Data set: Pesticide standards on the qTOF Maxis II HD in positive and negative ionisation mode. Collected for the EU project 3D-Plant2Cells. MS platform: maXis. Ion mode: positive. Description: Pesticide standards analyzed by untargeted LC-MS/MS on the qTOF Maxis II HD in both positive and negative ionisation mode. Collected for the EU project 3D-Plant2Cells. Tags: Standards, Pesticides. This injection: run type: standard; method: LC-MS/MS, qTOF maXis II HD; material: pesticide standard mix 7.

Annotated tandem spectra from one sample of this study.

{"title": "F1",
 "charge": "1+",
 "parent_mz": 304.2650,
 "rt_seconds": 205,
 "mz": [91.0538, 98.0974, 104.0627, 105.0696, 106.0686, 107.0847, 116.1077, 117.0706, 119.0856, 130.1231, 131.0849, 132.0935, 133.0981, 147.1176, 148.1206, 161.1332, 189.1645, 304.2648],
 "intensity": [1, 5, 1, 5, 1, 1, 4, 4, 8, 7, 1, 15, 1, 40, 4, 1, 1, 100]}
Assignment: C20H33NO, seen as [M+H]+; assigned to Fenpropimorph, CC(Cc1ccc(C(C)(C)C)cc1)CN1CC(C)OC(C)C1.
Fragment ions: 98.0974: C6H12N+; 105.0696: C8H9+ (C12H25NO lost); 116.1077: C6H14NO+ (piece *N1CC(C)OC(C)C1); 117.0706: C9H9+ (C11H25NO lost); 119.0856: C9H11+ (C11H23NO lost); 130.1231: C7H16NO+ (piece *CN1CC(C)OC(C)C1); 132.0935: C10H12+•; 147.1176: C11H15+ (piece *Cc1ccc(C(C)(C)C)cc1); 304.2648: precursor
Chance of each structure for C20H33NO [M+H]+: Fenpropimorph, CC(Cc1ccc(C(C)(C)C)cc1)CN1CC(C)OC(C)C1, p=1.00; none of these, p=0.00

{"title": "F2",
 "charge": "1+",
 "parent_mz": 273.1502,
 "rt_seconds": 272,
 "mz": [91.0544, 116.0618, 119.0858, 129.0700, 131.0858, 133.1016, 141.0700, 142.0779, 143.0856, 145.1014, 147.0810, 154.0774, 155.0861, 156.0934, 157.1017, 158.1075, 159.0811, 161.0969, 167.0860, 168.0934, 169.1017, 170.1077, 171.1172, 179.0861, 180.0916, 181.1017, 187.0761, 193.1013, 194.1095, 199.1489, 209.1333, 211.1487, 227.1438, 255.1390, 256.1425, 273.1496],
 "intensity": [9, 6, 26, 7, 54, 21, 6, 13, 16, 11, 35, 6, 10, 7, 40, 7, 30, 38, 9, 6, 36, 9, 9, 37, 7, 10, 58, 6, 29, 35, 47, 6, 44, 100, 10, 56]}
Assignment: Ion formula C17H21O3+; adduct and structure open.
Fragment ions: 91.0544: C7H7+ (C10H14O3 lost); 119.0858: C9H11+ (C8H10O3 lost); 129.0700: C10H9+ (C7H12O3 lost); 131.0858: C10H11+ (C7H10O3 lost); 133.1016: C10H13+ (C7H8O3 lost); 141.0700: C11H9+ (C6H12O3 lost); 142.0779: C11H10+•; 143.0856: C11H11+ (C6H10O3 lost); 145.1014: C11H13+ (C6H8O3 lost); 147.0810: C10H11O+ (C7H10O2 lost); 155.0861: C12H11+ (C5H10O3 lost); 157.1017: C12H13+ (C5H8O3 lost); 159.0811: C11H11O+ (C6H10O2 lost); 161.0969: C11H13O+ (C6H8O2 lost); 167.0860: C13H11+ (C4H10O3 lost); 169.1017: C13H13+ (C4H8O3 lost); 171.1172: C13H15+ (C4H6O3 lost); 179.0861: C14H11+ (C3H10O3 lost); 181.1017: C14H13+ (C3H8O3 lost); 187.0761: C12H11O2+ (C5H10O lost); 193.1013: C15H13+ (C2H8O3 lost); 194.1095: C15H14+•; 199.1489: C15H19+ (C2H2O3 lost); 209.1333: C16H17+ (CH2O2 + H2O lost); 211.1487: C16H19+ (CH2O3 lost); 227.1438: C16H19O+ (CH2O2 lost); 255.1390: C17H19O2+ (H2O lost); 273.1496: precursor

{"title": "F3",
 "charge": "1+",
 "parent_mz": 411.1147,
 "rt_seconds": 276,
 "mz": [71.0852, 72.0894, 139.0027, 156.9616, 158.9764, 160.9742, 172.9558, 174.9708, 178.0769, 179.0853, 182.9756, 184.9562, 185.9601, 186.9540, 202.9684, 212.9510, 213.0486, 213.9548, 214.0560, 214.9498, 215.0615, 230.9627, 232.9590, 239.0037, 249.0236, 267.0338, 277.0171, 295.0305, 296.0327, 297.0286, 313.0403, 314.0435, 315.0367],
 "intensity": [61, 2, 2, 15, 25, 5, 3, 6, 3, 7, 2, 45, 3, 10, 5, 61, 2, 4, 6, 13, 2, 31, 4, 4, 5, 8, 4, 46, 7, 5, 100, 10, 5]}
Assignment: Neutral formula C21H24Cl2O4 ([M+H]+); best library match spirodiclofen, SMILES CCC(C)(C)C(=O)OC1=C(c2ccc(Cl)cc2Cl)C(=O)OC12CCCCC2. A positional isomer or stereoisomer could give the same spectrum.
Fragment ions: 71.0852: C5H11+ (piece *C(C)(C)CC); 156.9616: C7H3Cl2+; 158.9764: C7H5Cl2+; 172.9558: C7H3Cl2O+; 174.9708: C7H5Cl2O+; 179.0853: C14H11+; 184.9562: C8H3Cl2O+; 212.9510: C9H3Cl2O2+ (C12H22O2 lost); 230.9627: C9H5Cl2O3+ (C12H20O lost); 239.0037: C12H9Cl2O+ (C9H16O3 lost); 249.0236: C14H11Cl2+ (C7H14O4 lost); 267.0338: C14H13Cl2O+ (C7H12O3 lost); 295.0305: C15H13Cl2O2+ (piece *C1=C(c2ccc(Cl)cc2Cl)C(=O)OC12CCCCC2); 313.0403: C15H15Cl2O3+ (piece *OC1=C(c2ccc(Cl)cc2Cl)C(=O)OC12CCCCC2)

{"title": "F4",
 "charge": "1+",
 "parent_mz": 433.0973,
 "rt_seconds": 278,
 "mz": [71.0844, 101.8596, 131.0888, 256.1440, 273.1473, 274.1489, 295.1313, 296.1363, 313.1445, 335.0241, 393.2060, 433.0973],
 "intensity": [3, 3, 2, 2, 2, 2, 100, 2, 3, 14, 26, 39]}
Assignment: Level 2: spirodiclofen | C21H24Cl2O4 | [M+Na]+ | Clc1cc(Cl)ccc1C1=C(OC(=O)C(C)(C)CC)C2(CCCCC2)OC1=O A positional isomer or stereoisomer could give the same spectrum. Belongs to Benzenoids / Benzene and substituted derivatives.
Fragment ions: 273.1473: C15H22NaO3+ (C6H2Cl2O lost); 295.1313: C17H20NaO3+ (C4H4Cl2O lost); 313.1445: C19H21O4+ (C2H3Cl2Na lost); 335.0241: C17H13Cl2O3+ (C4H11NaO lost); 433.0973: precursor

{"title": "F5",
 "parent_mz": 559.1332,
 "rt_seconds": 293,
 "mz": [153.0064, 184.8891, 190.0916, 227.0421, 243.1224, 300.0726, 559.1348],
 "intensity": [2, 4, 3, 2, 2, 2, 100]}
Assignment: Unassigned.

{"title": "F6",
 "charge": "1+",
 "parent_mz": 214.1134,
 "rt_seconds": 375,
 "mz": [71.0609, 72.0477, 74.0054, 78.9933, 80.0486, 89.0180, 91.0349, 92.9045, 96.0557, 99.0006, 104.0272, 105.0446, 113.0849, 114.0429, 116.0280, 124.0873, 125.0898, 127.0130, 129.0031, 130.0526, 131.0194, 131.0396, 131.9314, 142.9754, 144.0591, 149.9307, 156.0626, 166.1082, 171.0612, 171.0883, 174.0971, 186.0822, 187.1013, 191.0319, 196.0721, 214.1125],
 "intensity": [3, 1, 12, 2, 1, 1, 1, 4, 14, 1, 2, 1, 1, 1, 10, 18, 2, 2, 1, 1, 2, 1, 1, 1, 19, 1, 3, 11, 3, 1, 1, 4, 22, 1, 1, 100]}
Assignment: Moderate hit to Simetryn, CCNc1nc(NCC)nc(SC)n1; C8H15N5S as [M+H]+. The formula is firmer than the structure.
Fragment ions: 71.0609: C3H7N2+ (C5H9N3S lost); 74.0054: C2H4NS+ (C6H12N4 lost); 96.0557: C4H6N3+ (C4H10N2S lost); 116.0280: C3H6N3S+ (C5H10N2 lost); 124.0873: C6H10N3+ (C2H6N2S lost); 144.0591: C5H10N3S+ (C3H6N2 lost); 166.1082: C7H12N5+ (CH4S lost); 186.0822: C6H12N5S+ (C2H4 lost); 187.1013: C7H15N4S+ (HCN lost); 214.1125: precursor
